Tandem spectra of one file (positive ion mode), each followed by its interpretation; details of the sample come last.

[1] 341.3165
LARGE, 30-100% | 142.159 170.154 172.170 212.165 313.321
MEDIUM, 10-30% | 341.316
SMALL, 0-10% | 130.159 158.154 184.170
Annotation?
Likely formula C20H40N2O2 ([M+H]+, ion C20H41N2O2+). Confidence 0.99. It comes off at 10.4 min.
Peaks: 142.159: C9H20N+; 170.154: C10H20NO+; 172.170: C10H22NO+; 184.170: C11H22NO+; 212.165: C12H22NO2+; 313.321: C19H41N2O+ (CO lost); 341.316: C20H41N2O2+ precursor

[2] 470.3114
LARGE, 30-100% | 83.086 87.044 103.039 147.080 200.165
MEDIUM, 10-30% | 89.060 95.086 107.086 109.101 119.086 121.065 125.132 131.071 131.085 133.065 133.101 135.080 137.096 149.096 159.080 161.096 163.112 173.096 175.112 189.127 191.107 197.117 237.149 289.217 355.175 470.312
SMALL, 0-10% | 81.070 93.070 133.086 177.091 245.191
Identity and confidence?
The ion is C25H44NO7+. Confidence 0.99. It comes off at 10.4 min.
Peaks: 81.070: C6H9+; 83.086: C6H11+; 87.044: C4H7O2+; 93.070: C7H9+; 95.086: C7H11+; 103.039: C4H7O3+; 107.086: C8H11+; 109.101: C8H13+; 119.086: C9H11+; 121.065: C8H9O+; 125.132: C9H17+; 131.071: C6H11O3+; 131.085: C10H11+; 133.065: C9H9O+; 133.101: C10H13+; 135.080: C9H11O+; 137.096: C9H13O+; 147.080: C10H11O+; 149.096: C10H13O+; 159.080: C11H11O+; 161.096: C11H13O+; 163.112: C11H15O+; 173.096: C12H13O+; 175.112: C12H15O+; 177.091: C11H13O2+; 189.127: C13H17O+; 191.107: C12H15O2+; 197.117: C11H17O3+; 200.165: C11H22NO2+; 237.149: C14H21O3+; 245.191: C17H25O+; 289.217: C19H29O2+; 355.175: C18H27O7+; 470.312: C25H44NO7+ precursor

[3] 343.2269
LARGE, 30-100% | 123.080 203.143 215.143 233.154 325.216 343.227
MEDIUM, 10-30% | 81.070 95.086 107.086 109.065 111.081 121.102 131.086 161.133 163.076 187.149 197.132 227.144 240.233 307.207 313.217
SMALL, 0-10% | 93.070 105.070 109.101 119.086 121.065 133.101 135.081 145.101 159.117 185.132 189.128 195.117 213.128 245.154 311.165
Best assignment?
The ion is C22H31O3+. Confidence 1.00. It comes off at 10.6 min.
Peaks: 81.070: C6H9+; 93.070: C7H9+; 95.086: C7H11+; 105.070: C8H9+; 107.086: C8H11+; 109.065: C7H9O+; 109.101: C8H13+; 111.081: C7H11O+; 119.086: C9H11+; 121.065: C8H9O+; 121.102: C9H13+; 123.080: C8H11O+; 131.086: C10H11+; 133.101: C10H13+; 135.081: C9H11O+; 145.101: C11H13+; 159.117: C12H15+; 161.133: C12H17+; 163.076: C10H11O2+; 185.132: C14H17+; 187.149: C14H19+; 189.128: C13H17O+; 195.117: C15H15+; 197.132: C15H17+; 203.143: C14H19O+; 213.128: C15H17O+; 215.143: C15H19O+; 227.144: C16H19O+; 233.154: C15H21O2+; 245.154: C16H21O2+ (C6H10O lost); 307.207: C22H27O+ (2 H2O lost); 313.217: C21H29O2+ (CH2O lost); 325.216: C22H29O2+ (H2O lost); 343.227: C22H31O3+ precursor

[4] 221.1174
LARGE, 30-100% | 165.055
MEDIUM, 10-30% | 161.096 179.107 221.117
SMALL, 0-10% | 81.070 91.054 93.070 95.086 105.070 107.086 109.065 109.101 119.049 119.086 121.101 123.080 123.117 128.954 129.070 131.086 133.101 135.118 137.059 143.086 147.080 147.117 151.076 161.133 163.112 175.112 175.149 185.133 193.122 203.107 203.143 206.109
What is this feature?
The ion is C13H17O3+. Confidence 1.00. It comes off at 10.3 min.
Peaks: 81.070: C6H9+; 105.070: C8H9+; 119.086: C9H11+; 123.080: C8H11O+ (C5H6O2 lost); 133.101: C10H13+ (C3H4O3 lost); 137.059: C8H9O2+ (C5H8O lost); 147.080: C10H11O+ (C3H6O2 lost); 147.117: C11H15+ (C2H2O3 lost); 161.096: C11H13O+ (C2H4O2 lost); 165.055: C9H9O3+ (C4H8 lost); 175.112: C12H15O+ (CH2O2 lost); 179.107: C11H15O2+ (C2H2O lost); 203.107: C13H15O2+ (H2O lost); 221.117: C13H17O3+ precursor

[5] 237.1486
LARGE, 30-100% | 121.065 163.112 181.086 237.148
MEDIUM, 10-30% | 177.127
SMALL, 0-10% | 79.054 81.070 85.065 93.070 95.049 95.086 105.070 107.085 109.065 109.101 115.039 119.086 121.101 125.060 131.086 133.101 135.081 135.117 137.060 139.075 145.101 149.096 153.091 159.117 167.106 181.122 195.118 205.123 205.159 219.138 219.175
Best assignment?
The ion is C14H21O3+. Confidence 0.99. It comes off at 10.3 min.
Peaks: 115.039: C5H7O3+; 121.065: C8H9O+; 145.101: C11H13+ (C3H8O3 lost); 153.091: C9H13O2+ (C5H8O lost); 159.117: C12H15+ (C2H6O3 lost); 163.112: C11H15O+ (C3H6O2 lost); 177.127: C12H17O+ (C2H4O2 lost); 181.086: C10H13O3+ (C4H8 lost); 205.123: C13H17O2+ (CH4O lost); 237.148: C14H21O3+ precursor

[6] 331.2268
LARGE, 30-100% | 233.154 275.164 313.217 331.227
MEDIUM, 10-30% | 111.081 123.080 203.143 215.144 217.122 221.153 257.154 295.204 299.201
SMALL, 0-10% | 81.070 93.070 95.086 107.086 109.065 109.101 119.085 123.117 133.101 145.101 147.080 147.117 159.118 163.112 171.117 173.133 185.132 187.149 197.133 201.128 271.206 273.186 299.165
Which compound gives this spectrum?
The ion is C21H31O3+. Confidence 1.00. It comes off at 10.6 min.
Peaks: 81.070: C6H9+; 93.070: C7H9+; 95.086: C7H11+; 107.086: C8H11+; 109.065: C7H9O+; 109.101: C8H13+; 111.081: C7H11O+; 119.085: C9H11+; 123.080: C8H11O+; 123.117: C9H15+; 133.101: C10H13+; 145.101: C11H13+; 147.080: C10H11O+; 147.117: C11H15+; 159.118: C12H15+; 163.112: C11H15O+; 171.117: C13H15+; 173.133: C13H17+; 185.132: C14H17+; 187.149: C14H19+; 197.133: C15H17+; 201.128: C14H17O+; 203.143: C14H19O+; 215.144: C15H19O+; 217.122: C14H17O2+; 221.153: C14H21O2+; 233.154: C15H21O2+ (C6H10O lost); 257.154: C17H21O2+ (C4H10O lost); 271.206: C19H27O+ (C2H4O2 lost); 273.186: C18H25O2+ (C3H6O lost); 275.164: C17H23O3+ (C4H8 lost); 299.201: C20H27O2+ (CH4O lost); 313.217: C21H29O2+ (H2O lost); 331.227: C21H31O3+ precursor

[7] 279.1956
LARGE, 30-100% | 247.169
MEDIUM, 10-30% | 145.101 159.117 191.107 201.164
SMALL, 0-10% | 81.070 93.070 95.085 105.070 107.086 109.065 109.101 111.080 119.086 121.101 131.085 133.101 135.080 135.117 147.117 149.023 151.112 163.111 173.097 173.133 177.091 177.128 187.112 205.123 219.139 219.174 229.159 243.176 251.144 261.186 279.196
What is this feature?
The ion is C17H27O3+. Confidence 1.00. It comes off at 10.3 min.
Peaks: 145.101: C11H13+; 159.117: C12H15+; 191.107: C12H15O2+ (C5H12O lost); 201.164: C15H21+ (C2H6O3 lost); 205.123: C13H17O2+ (C4H10O lost); 219.174: C15H23O+ (C2H4O2 lost); 247.169: C16H23O2+ (CH4O lost); 279.196: C17H27O3+ precursor

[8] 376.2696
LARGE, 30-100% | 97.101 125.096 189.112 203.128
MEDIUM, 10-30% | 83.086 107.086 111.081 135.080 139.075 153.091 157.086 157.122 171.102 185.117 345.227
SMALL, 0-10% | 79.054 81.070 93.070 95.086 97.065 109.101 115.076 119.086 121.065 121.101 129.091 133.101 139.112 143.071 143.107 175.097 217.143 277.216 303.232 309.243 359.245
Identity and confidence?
The ion is C19H38NO6+. Confidence 1.00. It comes off at 10.4 min.
Peaks: 79.054: C6H7+; 81.070: C6H9+; 83.086: C6H11+; 93.070: C7H9+; 95.086: C7H11+; 97.101: C7H13+; 107.086: C8H11+; 111.081: C7H11O+; 121.101: C9H13+; 125.096: C8H13O+; 135.080: C9H11O+; 139.075: C8H11O2+; 139.112: C9H15O+; 143.107: C8H15O2+; 153.091: C9H13O2+; 157.086: C8H13O3+; 157.122: C9H17O2+; 171.102: C9H15O3+; 185.117: C10H17O3+; 189.112: C9H17O4+; 203.128: C10H19O4+; 217.143: C11H21O4+; 277.216: C18H29O2+ (CH9NO4 lost); 345.227: C18H33O6+ (CH5N lost)

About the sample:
Source given for the study: Ocean Environmental Samples
Acquired on: Q Exactive
Run details: method: Q Exactive LC-MS
Study: 220420 PlumesBlooms EnvMetabOrbi
Repository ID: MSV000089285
